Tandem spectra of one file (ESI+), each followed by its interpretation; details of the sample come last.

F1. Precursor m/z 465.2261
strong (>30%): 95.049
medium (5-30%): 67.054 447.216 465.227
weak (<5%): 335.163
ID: Ion formula C28H33O6+; adduct and structure open. Estimated probability 0.99. RT 420 s.
Annotated peaks: 67.054 C5H7+ | 95.049 C6H7O+ | 335.163 C22H23O3+ | 447.216 C28H31O5+ loss of H2O | 465.227 C28H33O6+ precursor

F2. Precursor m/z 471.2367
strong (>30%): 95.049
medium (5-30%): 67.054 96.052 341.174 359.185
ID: Ion formula C27H35O7+; adduct and structure open. Estimated probability 0.99. RT 421 s.
Annotated peaks: 67.054 C5H7+ | 95.049 C6H7O+ | 341.174 C21H25O4+ | 359.185 C21H27O5+

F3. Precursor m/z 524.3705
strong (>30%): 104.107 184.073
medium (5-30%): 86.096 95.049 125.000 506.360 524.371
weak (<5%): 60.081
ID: lysophosphatidylcholine; LPC 18:0; C26H54NO7P; [M+H]+. Branching and the place of the chain on the backbone are not determined. RT 423 s.
Annotated peaks: 60.081 C3H10N+ | 86.096 C5H12N+ | 95.049 C6H7O+ | 104.107 C5H14NO+ | 125.000 C2H6O4P+ | 184.073 C5H15NO4P+ | 506.360 C26H53NO6P+ loss of H2O | 524.371 C26H55NO7P+ precursor

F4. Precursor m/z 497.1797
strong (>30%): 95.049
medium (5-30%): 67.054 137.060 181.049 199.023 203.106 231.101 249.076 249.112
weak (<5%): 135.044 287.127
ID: Ion formula C27H29O9+; adduct and structure open. Estimated probability 0.97. RT 423 s.
Annotated peaks: 67.054 C5H7+ | 95.049 C6H7O+ | 135.044 C8H7O2+ | 137.060 C8H9O2+ | 181.049 C9H9O4+ | 199.023 C8H7O6+ | 203.106 C13H15O2+ | 231.101 C14H15O3+ | 249.076 C13H13O5+ | 249.112 C14H17O4+ | 287.127 C17H19O4+

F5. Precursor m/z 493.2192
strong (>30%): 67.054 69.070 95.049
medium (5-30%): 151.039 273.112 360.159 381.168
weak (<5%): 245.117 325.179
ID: Ion formula C27H34NaO7+; adduct and structure open. Another ion of the same compound would help confirm this. Estimated probability 0.97. RT 420 s.
Annotated peaks: 67.054 C5H7+ | 69.070 C5H9+ | 95.049 C6H7O+ | 151.039 C8H7O3+ | 245.117 C15H17O3+ | 273.112 C16H17O4+ | 325.179 C21H25O3+ | 381.168 C23H25O5+

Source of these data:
Organism listed for the study: Alternaria
Instrument: Q Exactive
This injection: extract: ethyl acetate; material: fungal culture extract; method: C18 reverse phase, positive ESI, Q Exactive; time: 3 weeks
Title: Chemical and Genetic Fungal Diversity
Keywords: LCMS, ALTERNARIA
Repository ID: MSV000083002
